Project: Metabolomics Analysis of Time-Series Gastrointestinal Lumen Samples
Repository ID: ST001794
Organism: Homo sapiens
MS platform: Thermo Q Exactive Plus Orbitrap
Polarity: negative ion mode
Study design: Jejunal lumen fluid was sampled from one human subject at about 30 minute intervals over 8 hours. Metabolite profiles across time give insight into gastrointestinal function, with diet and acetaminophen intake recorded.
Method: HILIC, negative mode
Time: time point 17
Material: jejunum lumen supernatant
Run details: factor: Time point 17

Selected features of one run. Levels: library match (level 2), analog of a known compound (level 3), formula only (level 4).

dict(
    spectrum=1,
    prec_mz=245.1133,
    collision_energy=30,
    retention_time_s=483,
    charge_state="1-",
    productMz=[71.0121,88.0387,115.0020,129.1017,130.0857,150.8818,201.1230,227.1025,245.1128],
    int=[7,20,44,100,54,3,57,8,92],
    ann=["C3H3O2-","C3H6NO2-","C4H3O4-","C6H13N2O-","C6H12NO2-","","C9H17N2O3- (loss of CO2)","C10H15N2O4- (loss of H2O)","precursor"]
)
The ion is C10H17N2O5-. Likely class: Carboxylic acids and derivatives.

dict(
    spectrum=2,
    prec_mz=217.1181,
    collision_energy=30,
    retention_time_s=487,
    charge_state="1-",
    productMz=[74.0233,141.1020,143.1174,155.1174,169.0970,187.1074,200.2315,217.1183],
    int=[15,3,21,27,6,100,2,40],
    ann=["C2H4NO2-","","C7H15N2O- (loss of C2H2O3)","C8H15N2O- (loss of CH2O3)","C8H13N2O2- (loss of CH4O2)","C8H15N2O3- (loss of CH2O)","","precursor"]
)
Likely formula C9H18N2O4 ([M-H]-, ion C9H17N2O4-). Likely class: Carboxylic acids and derivatives.
Ranked candidates for C9H18N2O4 [M-H]-: 0.16 Leu-Ser, CC(C)CC(N)C(=O)NC(CO)C(=O)O; 0.11 isoleucylserine, CCC(C)C(N)C(=O)NC(CO)C(=O)O; 0.73 something else

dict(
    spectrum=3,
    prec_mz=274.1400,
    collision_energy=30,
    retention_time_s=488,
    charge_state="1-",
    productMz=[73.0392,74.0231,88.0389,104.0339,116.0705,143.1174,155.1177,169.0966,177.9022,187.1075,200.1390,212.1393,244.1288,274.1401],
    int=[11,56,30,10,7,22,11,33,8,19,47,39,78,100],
    ann=["C2H5N2O-","C2H4NO2-","C3H6NO2-","C3H6NO3-","C5H10NO2-","C7H15N2O-","C8H15N2O-","C8H13N2O2-","","C8H15N2O3- (loss of C3H5NO2)","C9H18N3O2- (loss of C2H2O3)","C10H18N3O2- (loss of CH2O3)","C10H18N3O4- (loss of CH2O)","precursor"]
)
Likely formula C11H21N3O5 ([M-H]-, ion C11H20N3O5-).

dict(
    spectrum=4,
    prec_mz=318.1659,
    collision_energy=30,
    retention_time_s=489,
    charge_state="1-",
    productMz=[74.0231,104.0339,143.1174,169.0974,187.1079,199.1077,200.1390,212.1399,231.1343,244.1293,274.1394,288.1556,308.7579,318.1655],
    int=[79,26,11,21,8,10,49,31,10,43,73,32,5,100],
    ann=["C2H4NO2-","C3H6NO3-","C7H15N2O-","C8H13N2O2-","C8H15N2O3-","C9H15N2O3-","C9H18N3O2-","","C10H19N2O4- (loss of C3H5NO2)","","","C12H22N3O5- (loss of CH2O)","","precursor"]
)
The ion is C13H24N3O6-. Likely class: Polypeptides.

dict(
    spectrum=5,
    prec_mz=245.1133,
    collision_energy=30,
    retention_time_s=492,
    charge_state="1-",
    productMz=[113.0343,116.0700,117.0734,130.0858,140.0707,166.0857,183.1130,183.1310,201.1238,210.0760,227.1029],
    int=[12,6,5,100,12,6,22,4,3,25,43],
    ann=["C4H5N2O2-","C5H10NO2-","","C6H12NO2-","C7H10NO2-","C9H12NO2- (loss of CH5NO3)","C9H15N2O2- (loss of CH2O3)","","","C10H12NO4- (loss of H2O + NH3)","C10H15N2O4- (loss of H2O)"]
)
Likely formula C10H18N2O5 ([M-H]-, ion C10H17N2O5-). Likely class: Carboxylic acids and derivatives.
Ranked candidates for C10H18N2O5 [M-H]-: 0.16 aspartylleucine, CC(C)CC(NC(=O)C(N)CC(=O)O)C(=O)O; 0.14 Asp-Ile, CCC(C)C(NC(=O)C(N)CC(=O)O)C(=O)O; 0.70 something else

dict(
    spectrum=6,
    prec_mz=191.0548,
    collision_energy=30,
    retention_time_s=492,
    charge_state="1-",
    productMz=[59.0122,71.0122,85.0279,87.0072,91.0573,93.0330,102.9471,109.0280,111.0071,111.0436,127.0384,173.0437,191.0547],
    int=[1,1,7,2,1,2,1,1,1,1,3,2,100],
    ann=["C2H3O2- acetate or sugar cross-ring ion","C3H3O2-","C4H5O2-","C3H3O3-","","C6H5O- (loss of CH6O5)","","C6H5O2- (loss of CH6O4)","","C6H7O2- (loss of CH4O4)","C6H7O3- (loss of CH2O2 + H2O)","C7H9O5- (loss of H2O)","precursor"]
)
Quinic acid, C7H12O6, [M-H]-, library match (level 2). SMILES O=C(O)C1(O)CC(O)C(O)C(O)C1. Compound class: Organic oxygen compounds > Organooxygen compounds.

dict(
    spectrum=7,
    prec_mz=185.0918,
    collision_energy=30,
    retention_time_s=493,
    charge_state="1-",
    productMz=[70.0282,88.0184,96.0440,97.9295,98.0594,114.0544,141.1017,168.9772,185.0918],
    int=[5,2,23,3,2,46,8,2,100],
    ann=["C3H4NO-","","C5H6NO- (loss of C3H7NO2)","","C5H8NO- (loss of C3H5NO2)","C5H8NO2- (loss of C3H5NO)","C7H13N2O- (loss of CO2)","","precursor"]
)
The ion is C8H13N2O3-. Likely class: Carboxylic acids and derivatives.

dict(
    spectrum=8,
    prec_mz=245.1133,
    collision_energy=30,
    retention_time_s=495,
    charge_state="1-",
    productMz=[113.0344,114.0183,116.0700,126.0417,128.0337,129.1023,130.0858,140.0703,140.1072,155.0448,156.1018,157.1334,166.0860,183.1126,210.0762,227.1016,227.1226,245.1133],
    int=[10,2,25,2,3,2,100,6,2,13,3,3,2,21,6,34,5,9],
    ann=["C4H5N2O2-","","C5H10NO2-","","","","C6H12NO2-","C7H10NO2-","","C6H7N2O3- (loss of C4H10O2)","","","","C9H15N2O2- (loss of CH2O3)","C10H12NO4- (loss of H2O + NH3)","C10H15N2O4- (loss of H2O)","","precursor"]
)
Likely formula C10H18N2O5 ([M-H]-, ion C10H17N2O5-). Likely class: Carboxylic acids and derivatives.
Ranked candidates for C10H18N2O5 [M-H]-: 0.16 aspartylleucine, CC(C)CC(NC(=O)C(N)CC(=O)O)C(=O)O; 0.14 Asp-Ile, CCC(C)C(NC(=O)C(N)CC(=O)O)C(=O)O; 0.70 something else

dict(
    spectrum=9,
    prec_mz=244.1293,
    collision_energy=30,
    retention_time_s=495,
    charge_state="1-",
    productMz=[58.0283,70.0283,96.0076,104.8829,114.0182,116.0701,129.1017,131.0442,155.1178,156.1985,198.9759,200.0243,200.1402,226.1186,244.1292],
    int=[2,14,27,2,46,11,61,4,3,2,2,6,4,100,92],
    ann=["","C3H4NO-","C4H2NO2-","","C4H4NO3-","C5H10NO2-","C6H13N2O-","C4H7N2O3-","","","","","","C10H16N3O3- (loss of H2O)","precursor"]
)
The ion is C10H18N3O4-. Likely class: Carboxylic acids and derivatives.

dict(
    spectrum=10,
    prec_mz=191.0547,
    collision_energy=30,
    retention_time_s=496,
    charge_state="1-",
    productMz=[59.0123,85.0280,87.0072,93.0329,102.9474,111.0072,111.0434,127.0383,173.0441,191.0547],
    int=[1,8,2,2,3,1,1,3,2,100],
    ann=["","C4H5O2-","C3H3O3-","C6H5O- (loss of CH6O5)","","","","C6H7O3- (loss of CH2O2 + H2O)","C7H9O5- (loss of H2O)","precursor"]
)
Quinic acid, C7H12O6, [M-H]-, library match (level 2). SMILES C(=O)(O)C1(O)CC(O)C(O)C(O)C1 Regioisomers cannot be ruled out by MS2. (Organic oxygen compounds / Organooxygen compounds)

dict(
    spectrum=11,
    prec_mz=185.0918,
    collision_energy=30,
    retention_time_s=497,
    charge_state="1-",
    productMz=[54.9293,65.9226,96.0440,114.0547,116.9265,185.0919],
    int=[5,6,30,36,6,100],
    ann=["","","C5H6NO- (loss of C3H7NO2)","C5H8NO2- (loss of C3H5NO)","","precursor"]
)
The ion is C8H13N2O3-.

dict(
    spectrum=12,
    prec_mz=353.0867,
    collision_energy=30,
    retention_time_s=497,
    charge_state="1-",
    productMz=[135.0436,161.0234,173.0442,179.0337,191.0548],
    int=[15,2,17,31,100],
    ann=["C8H7O2- (*C=Cc1ccc(O)c(O)c1)","C9H5O3- (*C(=O)C=Cc1ccc(O)c(O)c1)","C7H9O5- (*C1CC(O)(C(=O)O)CC(O)C1O)","C9H7O4- caffeate","C7H11O6- quinate"]
)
Level 2: Chlorogenic Acid | C16H18O9 | [M-H]- | O=C(C=Cc1ccc(O)c(O)c1)OC1CC(O)(C(=O)O)CC(O)C1O. Belongs to Organic oxygen compounds / Organooxygen compounds.
